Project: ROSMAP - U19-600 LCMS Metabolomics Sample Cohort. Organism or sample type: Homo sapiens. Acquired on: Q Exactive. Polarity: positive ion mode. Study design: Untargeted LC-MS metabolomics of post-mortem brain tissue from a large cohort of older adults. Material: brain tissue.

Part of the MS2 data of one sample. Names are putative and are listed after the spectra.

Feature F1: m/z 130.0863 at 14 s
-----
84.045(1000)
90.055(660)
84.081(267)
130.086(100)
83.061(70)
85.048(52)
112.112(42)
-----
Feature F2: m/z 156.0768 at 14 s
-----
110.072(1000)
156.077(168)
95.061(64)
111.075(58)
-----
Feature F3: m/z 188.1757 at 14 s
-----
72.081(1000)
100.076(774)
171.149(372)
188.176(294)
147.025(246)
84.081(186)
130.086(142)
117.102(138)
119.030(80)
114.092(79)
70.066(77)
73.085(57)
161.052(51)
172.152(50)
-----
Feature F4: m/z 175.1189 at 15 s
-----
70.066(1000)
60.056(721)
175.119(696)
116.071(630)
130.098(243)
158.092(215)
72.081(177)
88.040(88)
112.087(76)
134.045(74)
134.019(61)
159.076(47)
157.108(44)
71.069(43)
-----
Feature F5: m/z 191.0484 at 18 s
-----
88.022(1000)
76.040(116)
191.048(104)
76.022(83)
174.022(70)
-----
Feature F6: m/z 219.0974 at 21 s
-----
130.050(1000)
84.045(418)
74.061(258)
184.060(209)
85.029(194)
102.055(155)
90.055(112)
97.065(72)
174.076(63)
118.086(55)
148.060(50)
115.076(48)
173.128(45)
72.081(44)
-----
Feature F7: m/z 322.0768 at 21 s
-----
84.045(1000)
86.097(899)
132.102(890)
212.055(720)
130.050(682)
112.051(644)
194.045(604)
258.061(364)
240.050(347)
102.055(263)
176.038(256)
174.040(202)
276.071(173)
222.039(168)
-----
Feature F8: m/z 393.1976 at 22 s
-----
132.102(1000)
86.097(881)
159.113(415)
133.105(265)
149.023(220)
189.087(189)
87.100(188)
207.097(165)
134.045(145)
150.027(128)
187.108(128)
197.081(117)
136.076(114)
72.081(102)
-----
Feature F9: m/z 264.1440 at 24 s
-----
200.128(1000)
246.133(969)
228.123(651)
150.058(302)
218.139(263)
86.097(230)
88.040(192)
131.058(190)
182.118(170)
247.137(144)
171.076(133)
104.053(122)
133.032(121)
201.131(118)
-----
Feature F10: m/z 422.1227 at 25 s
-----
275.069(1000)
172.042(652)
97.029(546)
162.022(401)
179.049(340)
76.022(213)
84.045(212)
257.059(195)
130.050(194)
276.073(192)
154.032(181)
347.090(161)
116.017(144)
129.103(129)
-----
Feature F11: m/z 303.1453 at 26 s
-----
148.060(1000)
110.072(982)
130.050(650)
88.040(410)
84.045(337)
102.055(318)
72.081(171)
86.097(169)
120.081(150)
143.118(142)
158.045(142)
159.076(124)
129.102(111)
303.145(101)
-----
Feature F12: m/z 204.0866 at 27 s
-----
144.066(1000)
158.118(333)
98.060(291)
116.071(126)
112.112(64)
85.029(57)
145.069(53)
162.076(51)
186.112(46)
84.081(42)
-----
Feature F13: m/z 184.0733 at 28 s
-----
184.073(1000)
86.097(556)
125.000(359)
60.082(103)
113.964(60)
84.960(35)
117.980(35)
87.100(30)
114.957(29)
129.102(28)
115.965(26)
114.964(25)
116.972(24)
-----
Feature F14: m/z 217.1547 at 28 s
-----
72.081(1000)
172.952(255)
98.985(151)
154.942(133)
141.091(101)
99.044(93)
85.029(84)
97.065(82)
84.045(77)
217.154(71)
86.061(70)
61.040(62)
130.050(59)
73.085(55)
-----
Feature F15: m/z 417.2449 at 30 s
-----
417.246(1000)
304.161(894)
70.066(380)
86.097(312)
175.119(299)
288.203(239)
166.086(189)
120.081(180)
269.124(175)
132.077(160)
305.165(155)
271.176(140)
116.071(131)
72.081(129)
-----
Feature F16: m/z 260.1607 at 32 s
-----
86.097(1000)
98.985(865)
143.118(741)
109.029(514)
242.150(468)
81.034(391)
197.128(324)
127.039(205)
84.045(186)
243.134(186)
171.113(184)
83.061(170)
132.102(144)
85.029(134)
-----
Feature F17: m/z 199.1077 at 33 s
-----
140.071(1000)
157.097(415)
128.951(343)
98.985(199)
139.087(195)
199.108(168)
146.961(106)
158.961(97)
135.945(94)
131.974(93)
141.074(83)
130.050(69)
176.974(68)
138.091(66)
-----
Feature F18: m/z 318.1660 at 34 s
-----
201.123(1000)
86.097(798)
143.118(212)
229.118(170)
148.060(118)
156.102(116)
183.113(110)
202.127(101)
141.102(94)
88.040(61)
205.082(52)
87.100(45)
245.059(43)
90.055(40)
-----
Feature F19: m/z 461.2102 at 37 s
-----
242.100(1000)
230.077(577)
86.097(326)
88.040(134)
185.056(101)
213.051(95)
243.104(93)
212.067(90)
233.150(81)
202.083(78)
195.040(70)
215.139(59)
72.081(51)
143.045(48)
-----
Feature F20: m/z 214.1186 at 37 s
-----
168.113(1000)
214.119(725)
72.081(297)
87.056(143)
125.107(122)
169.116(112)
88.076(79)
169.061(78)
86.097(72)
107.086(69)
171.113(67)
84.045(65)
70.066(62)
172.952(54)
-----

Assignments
F1 (130.0863): Ion C6H12NO2+, likely [M+H]+ of C6H11NO2; structure open. Class: Carboxylic acids and derivatives.
Peak formulas, by exact mass: 84.045 C4H6NO+ loss of C2H6O; 84.081 C5H10N+ loss of CH2O2; 90.055 C3H8NO2+ loss of C3H4; 130.086 C6H12NO2+ precursor
Candidates for C6H11NO2 [M+H]+, with the chance of each: Pipecolic acid, O=C(O)C1CCCCN1 (35%); 2-(prop-1-en-2-ylamino)propanoic acid, C=C(C)NC(C)C(=O)O (7%); none of these (58%)
F2 (156.0768): Ion formula C6H10N3O2+; adduct and structure open. Class: Carboxylic acids and derivatives.
Peak formulas, by exact mass: 95.061 C5H7N2+ loss of CH3NO2; 110.072 C5H8N3+ loss of CH2O2; 156.077 C6H10N3O2+ precursor
F3 (188.1757): Putatively N1-Acetylspermidine (C9H21N3O, [M+H]+): CC(=O)NCCCNCCCCN. Belongs to Organic acids and derivatives / Carboximidic acids and derivatives.
Peak formulas, by exact mass: 70.066 C4H8N+; 72.081 C4H10N+ from *CCCCN; 84.081 C5H10N+; 100.076 C5H10NO+ from *CCCNC(C)=O; 114.092 C6H12NO+ loss of C3H10N2; 117.102 C5H13N2O+ from *NCCCNC(C)=O; 171.149 C9H19N2O+ loss of NH3; 188.176 C9H22N3O+ precursor
F4 (175.1189): Ion formula C6H15N4O2+; adduct and structure open. Class: Carboxylic acids and derivatives. (p = 1.00).
Peak formulas, by exact mass: 70.066 C4H8N+; 72.081 C4H10N+; 88.040 C3H6NO2+ loss of C3H9N3; 112.087 C5H10N3+ loss of CH5NO2; 116.071 C5H10NO2+ loss of CH5N3; 130.098 C5H12N3O+ loss of CH3NO; 157.108 C6H13N4O+ loss of H2O; 158.092 C6H12N3O2+ loss of NH3; 175.119 C6H15N4O2+ precursor
F5 (191.0484): Ion C6H11N2O3S+, likely [M+H]+ of C6H10N2O3S; structure open. Class: Carboxylic acids and derivatives. (p = 1.00).
Peak formulas, by exact mass: 76.022 C2H6NS+; 76.040 C2H6NO2+; 88.022 C3H6NS+; 174.022 C6H8NO3S+ loss of NH3; 191.048 C6H11N2O3S+ precursor
Candidates for C6H10N2O3S [M+H]+, with the chance of each: 2-[[(4R)-1,3-thiazolidine-4-carbonyl]amino]acetic acid, O=C(O)CNC(=O)C1CSCN1 (in silico) (19%); none of these (81%)
F6 (219.0974): Ion C8H15N2O5+, likely [M+H]+ of C8H14N2O5; structure open. (p = 0.94).
Peak formulas, by exact mass: 72.081 C4H10N+; 74.061 C3H8NO+; 84.045 C4H6NO+; 85.029 C4H5O2+; 90.055 C3H8NO2+; 97.065 C6H9O+; 102.055 C4H8NO2+; 115.076 C6H11O2+; 118.086 C5H12NO2+; 130.050 C5H8NO3+ loss of C3H7NO2; 148.060 C5H10NO4+ loss of C3H5NO; 174.076 C7H12NO4+ loss of CH3NO; 184.060 C8H10NO4+ loss of H2O + NH3
Candidates for C8H14N2O5 [M+H]+, with the chance of each: N-lactoylglutamine, CC(O)C(=O)NC(CCC(N)=O)C(=O)O (16%); CC(NC(=O)CCC(N)C(=O)O)C(=O)O (7%); Alanine glutamate, CC(N)C(=O)NC(CCC(=O)O)C(=O)O (4%); none of these (73%)
F7 (322.0768): Ion C11H16NO10+, likely [M+H]+ of C11H15NO10; structure open.
Peak formulas, by exact mass: 84.045 C4H6NO+; 86.097 C5H12N+; 102.055 C4H8NO2+; 130.050 C5H8NO3+; 174.040 C6H8NO5+; 194.045 C9H8NO4+; 212.055 C9H10NO5+; 222.039 C10H8NO5+; 240.050 C10H10NO6+ loss of CH6O4; 258.061 C10H12NO7+ loss of CH2O2 + H2O; 276.071 C10H14NO8+ loss of CH2O2
Candidates for C11H15NO10 [M+H]+, with the chance of each: O=C(O)CCC(NC(=O)CC(O)(CC(=O)O)C(=O)O)C(=O)O (41%); O=C(O)CCC(NC(=O)C(O)(CC(=O)O)CC(=O)O)C(=O)O (8%); none of these (51%)
F8 (393.1976): Ion formula C15H29N4O8+; adduct and structure open. Another ion of the same compound would help confirm this. (p = 0.91).
Peak formulas, by exact mass: 72.081 C4H10N+; 86.097 C5H12N+; 132.102 C6H14NO2+; 134.045 C4H8NO4+; 136.076 C8H10NO+; 149.023 C8H5O3+; 159.113 C7H15N2O2+; 187.108 C8H15N2O3+; 189.087 C7H13N2O4+; 197.081 C10H13O4+; 207.097 C7H15N2O5+
F9 (264.1440): Ion C11H22NO6+, likely [M+H]+ of C11H21NO6; structure open. Class: Carboxylic acids and derivatives. (p = 0.99).
Peak formulas, by exact mass: 86.097 C5H12N+; 88.040 C3H6NO2+; 182.118 C10H16NO2+ loss of CH6O4; 200.128 C10H18NO3+ loss of CH2O2 + H2O; 218.139 C10H20NO4+ loss of CH2O2; 228.123 C11H18NO4+ loss of 2 H2O; 246.133 C11H20NO5+ loss of H2O
Candidates for C11H21NO6 [M+H]+, with the chance of each: CC(C)CC(NCC(=O)C(O)C(O)CO)C(=O)O (14%); none of these (86%)
F10 (422.1227): Ion C15H24N3O9S+, likely [M+H]+ of C15H23N3O9S; structure open. Class: Carboxylic acids and derivatives. (p = 0.95).
Peak formulas, by exact mass: 76.022 C2H6NS+; 84.045 C4H6NO+; 97.029 C5H5O2+; 116.017 C4H6NOS+; 129.103 C6H13N2O+; 130.050 C5H8NO3+; 154.032 C7H8NOS+; 162.022 C5H8NO3S+; 172.042 C7H10NO2S+; 257.059 C10H13N2O4S+; 275.069 C10H15N2O5S+; 347.090 C13H19N2O7S+ loss of C2H5NO2
F11 (303.1453): Ion C15H19N4O3+, likely [M+H]+ of C15H18N4O3; structure open.
Peak formulas, by exact mass: 72.081 C4H10N+; 84.045 C4H6NO+; 86.097 C5H12N+; 88.040 C3H6NO2+; 102.055 C4H8NO2+; 110.072 C5H8N3+; 120.081 C8H10N+; 129.102 C6H13N2O+; 130.050 C5H8NO3+; 143.118 C7H15N2O+; 159.076 C6H11N2O3+; 303.145 C15H19N4O3+ precursor
Candidates for C15H18N4O3 [M+H]+, with the chance of each: Histidinyl-Phenylalanine, NC(Cc1cnc[nH]1)C(=O)NC(Cc1ccccc1)C(=O)O (32%); Phe-his, NC(Cc1ccccc1)C(=O)NC(Cc1cnc[nH]1)C(=O)O (4%); none of these (64%)
F12 (204.0866): Ion C8H14NO5+, likely [M+H]+ of C8H13NO5; structure open. Class: Carboxylic acids and derivatives.
Peak formulas, by exact mass: 84.081 C5H10N+; 85.029 C4H5O2+; 98.060 C5H8NO+; 116.071 C5H10NO2+ loss of C3H4O3; 144.066 C6H10NO3+ loss of C2H4O2; 162.076 C6H12NO4+ loss of C2H2O
F13 (184.0733): Ion formula C5H15NO4P+; adduct and structure open. (p = 1.00).
Peak formulas, by exact mass: 60.082 C3H10N+; 86.097 C5H12N+ loss of H3PO4; 125.000 C2H6O4P+ loss of C3H9N; 184.073 C5H15NO4P+ precursor
F14 (217.1547): Ion C10H21N2O3+, likely [M+H]+ of C10H20N2O3; structure open. Class: Carboxylic acids and derivatives.
Peak formulas, by exact mass: 72.081 C4H10N+; 84.045 C4H6NO+; 85.029 C4H5O2+; 86.061 C4H8NO+; 97.065 C6H9O+; 99.044 C5H7O2+; 130.050 C5H8NO3+ loss of C5H13N; 141.091 C8H13O2+ loss of C2H8N2O; 217.154 C10H21N2O3+ precursor
Candidates for C10H20N2O3 [M+H]+, with the chance of each: Valylvaline, CC(C)C(N)C(=O)NC(C(=O)O)C(C)C (19%); none of these (81%)
F15 (417.2449): Ion C17H33N6O6+, likely [M+H]+ of C17H32N6O6; structure open.
Peak formulas, by exact mass: 70.066 C4H8N+; 72.081 C4H10N+; 86.097 C5H12N+; 116.071 C5H10NO2+; 120.081 C8H10N+; 132.077 C4H10N3O2+; 166.086 C9H12NO2+; 175.119 C6H15N4O2+; 269.124 C11H17N4O4+; 271.176 C12H23N4O3+; 288.203 C12H26N5O3+; 304.161 C11H22N5O5+; 417.246 C17H33N6O6+ precursor
F16 (260.1607): Ion C11H22N3O4+, likely [M+H]+ of C11H21N3O4; structure open. (p = 0.99).
Peak formulas, by exact mass: 81.034 C5H5O+; 83.061 C4H7N2+; 84.045 C4H6NO+; 85.029 C4H5O2+; 86.097 C5H12N+; 109.029 C6H5O2+; 127.039 C6H7O3+; 132.102 C6H14NO2+; 143.118 C7H15N2O+; 171.113 C8H15N2O2+ loss of C3H7NO2; 197.128 C10H17N2O2+ loss of CH5NO2; 242.150 C11H20N3O3+ loss of H2O; 243.134 C11H19N2O4+ loss of NH3
Candidates for C11H21N3O4 [M+H]+, with the chance of each: Gln-Leu, CC(C)CC(NC(=O)C(N)CCC(N)=O)C(=O)O (15%); none of these (85%)
F17 (199.1077): Ion C9H15N2O3+, likely [M+H]+ of C9H14N2O3; structure open.
Peak formulas, by exact mass: 130.050 C5H8NO3+ loss of C4H7N; 138.091 C8H12NO+ loss of CH3NO2; 139.087 C7H11N2O+ loss of C2H4O2; 140.071 C7H10NO2+ loss of C2H5NO; 157.097 C7H13N2O2+ loss of C2H2O; 199.108 C9H15N2O3+ precursor
F18 (318.1660): Ion C13H24N3O6+, likely [M+H]+ of C13H23N3O6; structure open. Class: Polypeptides. (p = 0.95).
Peak formulas, by exact mass: 86.097 C5H12N+; 88.040 C3H6NO2+; 90.055 C3H8NO2+; 141.102 C7H13N2O+; 143.118 C7H15N2O+; 148.060 C5H10NO4+; 156.102 C8H14NO2+; 183.113 C9H15N2O2+; 201.123 C9H17N2O3+; 205.082 C7H13N2O5+; 229.118 C10H17N2O4+ loss of C3H7NO2
Candidates for C13H23N3O6 [M+H]+, with the chance of each: Asp-Ile-Ala, CCC(C)C(NC(=O)C(N)CC(=O)O)C(=O)NC(C)C(=O)O (12%); Asp-Leu-Ala, CC(C)CC(NC(=O)C(N)CC(=O)O)C(=O)NC(C)C(=O)O (11%); none of these (77%)
F19 (461.2102): Ion formula C18H34N2NaO10+; adduct and structure open.
Peak formulas, by exact mass: 72.081 C4H10N+; 86.097 C5H12N+; 88.040 C3H6NO2+; 143.045 C5H7N2O3+; 185.056 C7H9N2O4+; 195.040 C8H7N2O4+; 213.051 C8H9N2O5+; 215.139 C10H19N2O3+; 233.150 C10H21N2O4+; 242.100 C9H17NNaO5+
F20 (214.1186): Ion C9H16N3O3+, likely [M+H]+ of C9H15N3O3; structure open. Class: Carboxylic acids and derivatives.
Peak formulas, by exact mass: 70.066 C4H8N+; 72.081 C4H10N+; 84.045 C4H6NO+; 86.097 C5H12N+; 87.056 C3H7N2O+; 88.076 C4H10NO+; 107.086 C8H11+; 125.107 C7H13N2+ loss of C2H3NO3; 168.113 C8H14N3O+ loss of CH2O2; 169.061 C7H9N2O3+ loss of C2H7N; 171.113 C8H15N2O2+ loss of HNCO; 214.119 C9H16N3O3+ precursor
